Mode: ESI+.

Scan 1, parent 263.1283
- +++, above 33% of base peak: 83.0858 [C6H11+] 135.0446 [C8H7O2+]
- ++, 8-33%: 129.0915 [C7H13O2+] 263.1269 [C15H19O4+ (precursor)]
- +, below 8%: 79.0539 84.0892 101.0950 125.0603 136.0477 235.1296
Assignment: Ion formula C15H19O4+; adduct and structure open. Retention 4.5 min.
Chance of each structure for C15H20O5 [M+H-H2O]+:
- 3-(4-carboxy-4-methylpentoxy)-4-methylbenzoic acid, Cc1ccc(C(=O)O)cc1OCCCC(C)(C)C(=O)O (0.30)
- other (0.70)

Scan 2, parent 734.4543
- +++, above 33% of base peak: 215.1275 [C11H19O4+] 734.4536 [C33H68NO16+ (precursor)]
- ++, 8-33%: 89.0595 [C4H9O2+] 133.0846 259.1554 [C16H21NO2+•] 303.1825 [C18H25NO3+•] 717.4202
- +, below 8%: 84.9808 87.0438 [C4H7O2+] 107.0856 [C8H11+] 131.0715 149.0170 190.1188 197.1158 [C11H17O3+] 216.1328 243.1532 260.1609 304.1688 309.1726 347.2050 [C17H31O7+] 384.2526 391.2263 [C26H31O3+] 397.2409 [C18H37O9+] 520.9678 617.3865 [C32H57O11+] 622.0397 635.3882 643.9842 644.0273 665.3792 699.4004 718.4352 718.4821 720.7013 723.1114 732.4464
Assignment: Ion formula C33H68NO16+; adduct and structure open. Retention 4.0 min.

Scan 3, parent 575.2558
- +++, above 33% of base peak: 250.1034 [C17H13FN+] 440.2242 575.2563 [C33H36FN2O6+ (precursor)]
- ++, 8-33%: 89.0605 251.1074 276.1197 292.1519 [C16H22NO4+] 380.1664 [C23H23FNO3+] 422.2135 [C26H29FNO3+] 441.2253 466.2072
- +, below 8%: 87.0426 102.0669 124.0800 133.0862 134.0877 155.0963 177.1146 238.1051 249.0981 261.0949 276.0811 277.1213 293.1521 [C20H21O2+] 302.1345 303.1389 306.1343 318.1669 362.1569 [C19H24NO6+] 363.1509 381.1685 404.2056 [C22H30NO6+] 423.2134 438.2044 442.2343 573.2379
Assignment: para-Hydroxyatorvastatin, CC(C)c1c(C(=O)Nc2ccc(O)cc2)c(-c2ccccc2)c(-c2ccc(F)cc2)n1CCC(O)CC(O)CC(=O)O or a close isomer (C33H35FN2O6, [M+H]+). Retention 4.5 min.
Chance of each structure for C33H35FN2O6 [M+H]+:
- para-Hydroxyatorvastatin, CC(C)c1c(C(=O)Nc2ccc(O)cc2)c(-c2ccccc2)c(-c2ccc(F)cc2)n1CCC(O)CC(O)CC(=O)O (0.48)
- ortho-Hydroxyatorvastatin, CC(C)c1c(C(=O)Nc2ccccc2O)c(-c2ccccc2)c(-c2ccc(F)cc2)n1CCC(O)CC(O)CC(=O)O (0.12)
- other (0.40)

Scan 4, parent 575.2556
- +++, above 33% of base peak: 250.1035 [C17H13FN+] 440.2214 575.2552 [C33H36FN2O6+ (precursor)]
- ++, 8-33%: 89.0584 102.0682 133.0858 276.1190 [C19H15FN+] 292.1501 [C20H19FN+] 380.1647 422.2115 441.2270 466.2046 [C30H27FN2O2+•]
- +, below 8%: 87.0446 [C4H7O2+] 124.0813 146.0954 155.0996 168.1069 177.1114 190.1197 221.1355 233.0784 249.0954 251.1053 264.1200 277.1244 278.1387 280.1501 293.1585 294.1590 302.1330 [C21H17FN+] 306.1291 [C20H17FNO+] 362.1525 398.1761 442.2283 467.2086 573.3181
Assignment: para-Hydroxyatorvastatin, CC(C)c1c(C(=O)Nc2ccc(O)cc2)c(-c2ccccc2)c(-c2ccc(F)cc2)n1CCC(O)CC(O)CC(=O)O or a close isomer (C33H35FN2O6, [M+H]+). Retention 4.5 min.
Chance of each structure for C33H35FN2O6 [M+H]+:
- para-Hydroxyatorvastatin, CC(C)c1c(C(=O)Nc2ccc(O)cc2)c(-c2ccccc2)c(-c2ccc(F)cc2)n1CCC(O)CC(O)CC(=O)O (0.47)
- ortho-Hydroxyatorvastatin, CC(C)c1c(C(=O)Nc2ccccc2O)c(-c2ccccc2)c(-c2ccc(F)cc2)n1CCC(O)CC(O)CC(=O)O (0.12)
- other (0.41)

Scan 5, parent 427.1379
- +++, above 33% of base peak: 119.0857 191.0332 249.1112
- ++, 8-33%: 131.0847 [C10H11+] 147.0814 [C7H12FO2+] 157.1031 171.0816 [C9H12FO2+] 192.0358 231.1005 [C14H15O3+] 250.1152
- +, below 8%: 103.0396 [C4H7O3+] 115.0577 [C6H11S+] 117.0700 133.0730 133.0999 142.0764 143.0859 145.0646 145.0979 148.0849 159.0805 161.0951 [C11H13O+] 162.0978 164.9992 175.1068 185.0930 189.0921 [C9H14FO3+] 193.0351 203.1065 221.1169 249.0683 251.1144 295.1004 [C15H19O4S+] 319.0868 337.1049 349.0989
Assignment: Ion formula C24H24FO4S+; adduct and structure open. Retention 4.8 min.

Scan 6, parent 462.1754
- +++, above 33% of base peak: 147.0805 191.0326 249.1116 267.1237 [C14H19O5+]
- ++, 8-33%: 103.0394 [C4H7O3+] 119.0852 [C9H11+] 143.0847 [C11H11+] 148.0849 155.1459 191.1022 192.0355 221.1555 250.1171 251.0566 [C15H9NO3+•] 260.0597 [C10H14NO5S+] 268.1273 269.0742 296.1056 325.1088 [C16H21O5S+] 349.1146 381.0630 409.1202 462.1787 [C24H29FNO5S+ (precursor)]
- +, below 8%: 89.0525 130.0771 135.0816 [C6H12FO2+] 158.9935 165.1295 173.0948 [C12H13O+] 309.2115 323.1799 [C22H24FO+] 326.1100 366.0349 381.0204 405.1880 411.0757
Assignment: Ion formula C24H29FNO5S+; adduct and structure open. Retention 4.8 min.

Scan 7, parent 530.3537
- +++, above 33% of base peak: 89.0596 [C4H9O2+] 133.0860 143.1068 [C8H15O2+] 530.3546 [C24H52NO11+ (precursor)]
- ++, 8-33%: 80.0552 87.0450 102.0678 124.0817 144.1095 146.0971 166.0904 168.1066 177.1114 221.1405 513.3327
- +, below 8%: 90.0620 91.0766 111.0729 117.0901 131.0694 134.0897 155.0961 161.1162 175.0952 185.1248 188.0974 190.1223 [C12H16NO+] 199.1276 235.8212 303.1769 351.1980 369.0652 415.2486 513.2899 514.3322 528.3392
Assignment: Ion C24H52NO11+, likely [M+NH4]+ of C24H48O11; structure open. Retention 4.3 min.
Chance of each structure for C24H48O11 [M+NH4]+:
- CCCCCC(=O)OCCOCCOCCOCCOCCOCCOCCOCCOCCO (0.23)
- other (0.77)

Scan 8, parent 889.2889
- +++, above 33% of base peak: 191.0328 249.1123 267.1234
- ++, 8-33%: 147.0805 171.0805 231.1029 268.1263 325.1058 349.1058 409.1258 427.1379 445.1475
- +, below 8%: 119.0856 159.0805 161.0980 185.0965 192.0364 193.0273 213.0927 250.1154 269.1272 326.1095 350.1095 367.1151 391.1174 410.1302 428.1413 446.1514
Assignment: Ion formula C48H51F2O10S2+; adduct and structure open. This ion alone may not settle the call. Retention 4.8 min.

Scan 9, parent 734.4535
- +++, above 33% of base peak: 215.1280 [C11H19O4+] 734.4534 [C33H68NO16+ (precursor)]
- ++, 8-33%: 133.0867 197.1195 [C14H15N+•] 259.1528 [C13H23O5+] 303.1806 [C15H27O6+] 717.4274 [C33H65O16+ (NH3 lost)]
- +, below 8%: 89.0620 115.0353 117.0985 124.0828 131.0701 144.0494 177.1114 199.1224 216.1315 221.1346 241.1447 250.9590 261.1599 265.1621 304.1849 320.2112 333.1555 334.7078 347.2196 348.2091 394.4254 479.2903 622.0300 629.3945 644.0121 674.4079 699.4235 700.4130 717.7101
Assignment: Ion C33H68NO16+, likely [M+NH4]+ of C33H64O16; structure open. Retention 4.0 min.
Chance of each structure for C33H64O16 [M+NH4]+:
- O=C(O)CCCCCCCC(=O)OCCOCCOCCOCCOCCOCCOCCOCCOCCOCCOCCOCCO (in silico) (0.19)
- other (0.81)

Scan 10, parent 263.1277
- +++, above 33% of base peak: 83.0860 [C6H11+] 135.0440 [C8H7O2+]
- ++, 8-33%: 136.0483 263.1280 [C15H19O4+ (precursor)]
- +, below 8%: 79.0540 84.0908 109.0683 116.0479 129.0883 130.0972 135.0211 136.9987 153.0015 193.1369
Assignment: Ion formula C15H19O4+; adduct and structure open. This ion alone may not settle the call. Retention 4.6 min.

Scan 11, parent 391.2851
- +++, above 33% of base peak: 309.2579 [C23H33+ (CH6O4 lost)] 355.2632 [C24H35O2+ (2 H2O lost)] 373.2740 [C24H37O3+ (H2O lost)]
- ++, 8-33%: 145.1007 [C11H13+] 199.1484 [C15H19+] 215.1812 310.2620 337.2529 [C24H33O+ (3 H2O lost)] 356.2668 374.2773 391.2814 [C24H39O4+ (precursor)]
- +, below 8%: 119.0855 131.0866 133.1010 135.1177 147.1156 149.1324 [C11H17+] 159.1173 161.1325 [C12H17+] 171.1198 173.1327 185.1311 201.1644 [C15H21+] 213.1628 [C16H21+] 225.1651 227.1803 [C17H23+] 229.1576 [C16H21O+] 241.1955 243.1731 245.1538 [C16H21O2+] 253.1958 259.1666 319.2405 [C24H31+ (H8O4 lost)] 327.2727 338.2517 375.2878
Assignment: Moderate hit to 12-Ketolithocholic acid, CC(CCC(=O)O)C1CCC2C3CCC4CC(O)CCC4(C)C3CC(=O)C12C; C24H38O4 as [M+H]+. The formula is firmer than the structure. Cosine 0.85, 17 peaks. Retention 5.1 min.

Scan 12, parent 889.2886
- +++, above 33% of base peak: 191.0325 249.1121 267.1232 427.1361
- ++, 8-33%: 147.0800 [C10H11O+] 171.0809 231.1018 268.1263 325.1071 349.1064 409.1273 428.1419 445.1472
- +, below 8%: 119.0852 [C9H11+] 159.0791 185.0959 189.0907 192.0354 201.0900 250.1168 269.1289 319.0900 350.1053 367.1191 373.1080 391.1124 410.1309 446.1536
Assignment: Ion formula C48H51F2O10S2+; adduct and structure open. This ion alone may not settle the call. Retention 4.8 min.

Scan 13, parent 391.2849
- +++, above 33% of base peak: 309.2575 [C23H33+ (CH6O4 lost)] 337.2525 [C24H33O+ (3 H2O lost)] 355.2631 [C24H35O2+ (2 H2O lost)] 373.2727 [C24H37O3+ (H2O lost)]
- ++, 8-33%: 133.1010 145.1006 [C11H13+] 147.1175 [C11H15+] 149.1316 [C11H17+] 185.1342 199.1485 [C15H19+] 201.1665 213.1663 215.1798 [C16H23+] 310.2614 319.2409 [C24H31+ (H8O4 lost)] 327.2685 [C23H35O+ (CH2O2 + H2O lost)] 338.2574 356.2674 374.2764 391.2817 [C24H39O4+ (precursor)]
- +, below 8%: 107.0869 121.1011 [C9H13+] 143.0868 146.1051 157.1021 159.1195 161.1330 [C12H17+] 163.1479 [C12H19+] 187.1499 197.1331 200.1528 205.1155 227.1792 [C17H23+] 253.1946 259.1693 [C17H23O2+] 320.2451
Assignment: Level 3: C24H38O4 | [M+H]+ | 12-Ketolithocholic acid or isomer | CC(CCC(=O)O)C1CCC2C3CCC4CC(O)CCC4(C)C3CC(=O)C12C. (Lipids and lipid-like molecules / Steroids and steroid derivatives). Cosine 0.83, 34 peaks. Retention 5.1 min.

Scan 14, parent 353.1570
- +++, above 33% of base peak: 353.1557 [C16H26NaO7+ (precursor)]
- ++, 8-33%: 93.0742 173.0933 [C10H14NaO+] 211.1314 233.1160 [C14H17O3+] 293.1354 [C14H22NaO5+ (C2H4O2 lost)]
- +, below 8%: 107.0839 111.0794 [C7H11O+] 116.0559 133.0994 135.1109 151.1107 [C10H15O+] 152.1149 157.0990 160.0825 170.9987 174.1179 183.1397 184.9367 197.1017 [C7H17O6+] 213.2542 225.1619 230.1403 235.1392 236.1337 252.0970 266.0686 271.1132 [C11H20NaO6+ (C5H6O lost)] 281.0877 294.1423 301.2193 317.2003 351.2031
Assignment: Ion formula C16H26NaO7+; adduct and structure open. Retention 4.2 min.

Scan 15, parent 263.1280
- +++, above 33% of base peak: 83.0857 [C6H11+] 135.0441 [C8H7O2+]
- ++, 8-33%: 136.0464 263.1291 [C15H19O4+ (precursor)]
- +, below 8%: 84.0875 107.0499 129.0928 137.0569 153.0519 235.1314
Assignment: Ion formula C15H19O4+; adduct and structure open. Retention 4.6 min.
Chance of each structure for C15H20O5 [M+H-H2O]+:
- 3-(4-carboxy-4-methylpentoxy)-4-methylbenzoic acid, Cc1ccc(C(=O)O)cc1OCCCC(C)(C)C(=O)O (0.30)
- other (0.70)

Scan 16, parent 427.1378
- +++, above 33% of base peak: 191.0325 249.1128 [C14H17O4+]
- ++, 8-33%: 117.0688 [C9H9+] 119.0853 [C9H11+] 147.0804 157.1013 159.0820 [C8H12FO2+] 171.0821 [C9H12FO2+] 192.0356 231.1002 [C14H15O3+] 250.1184
- +, below 8%: 103.0388 [C4H7O3+] 120.0894 131.0844 [C10H11+] 142.0767 143.0867 145.1006 [C11H13+] 148.0875 161.0973 [C8H14FO2+] 185.0923 189.0936 193.0262 201.0871 203.1086 213.0959 221.1164 [C13H17O3+] 232.1051 267.1274 295.0996 [C15H19O4S+] 319.0924 331.0921 335.0971 349.1052 350.1056 391.1146 [C24H20FO2S+ (2 H2O lost)] 427.1399 [C24H24FO4S+ (precursor)]
Assignment: Ion formula C24H24FO4S+; adduct and structure open. Retention 4.8 min.

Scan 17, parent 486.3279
- +++, above 33% of base peak: 143.1071 [C8H15O2+]
- ++, 8-33%: 469.3005 [C22H45O10+ (NH3 lost)] 486.3282 [C22H48NO10+ (precursor)]
- +, below 8%: 81.9822 89.0620 124.0852 133.0874 144.1101 177.1143 187.1322 470.3070
Assignment: Ion C22H48NO10+, likely [M+NH4]+ of C22H44O10; structure open. Retention 4.3 min.
Chance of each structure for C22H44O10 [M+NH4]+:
- CCCCCC(=O)OCCOCCOCCOCCOCCOCCOCCOCCO (0.45)
- other (0.55)

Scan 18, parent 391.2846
- +++, above 33% of base peak: 309.2576 [C23H33+ (CH6O4 lost)] 355.2635 [C24H35O2+ (2 H2O lost)] 373.2737 [C24H37O3+ (H2O lost)]
- ++, 8-33%: 145.1012 [C11H13+] 149.1330 [C11H17+] 199.1508 215.1800 [C16H23+] 310.2650 [C23H34+•] 337.2537 [C24H33O+ (3 H2O lost)] 356.2674 374.2773 391.2834 [C24H39O4+ (precursor)]
- +, below 8%: 107.0856 109.1025 119.0854 121.1020 131.0859 133.0996 143.0888 147.1166 159.1186 161.1335 163.1478 [C12H19+] 185.1322 187.1482 201.1642 [C15H21+] 205.1261 213.1641 [C16H21+] 227.1821 245.1555 247.1682 [C16H23O2+] 259.1716 319.2387 327.2659 [C23H35O+ (CH2O2 + H2O lost)] 338.2548 375.2806
Assignment: Tentative: 12-Ketolithocholic acid (C24H38O4, [M+H]+), CC(CCC(=O)O)C1CCC2C3CCC4CC(O)CCC4(C)C3CC(=O)C12C, or a close isomer. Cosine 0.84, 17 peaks. Retention 5.1 min.

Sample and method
Species: Homo sapiens
MS platform: maXis
Study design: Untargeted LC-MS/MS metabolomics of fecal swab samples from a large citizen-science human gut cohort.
Clinical group: unhealthy (not otherwise specified)
Extract: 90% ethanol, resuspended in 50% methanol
Material: feces
Dataset: AmericanGut3K dataset
Tags: Fecal
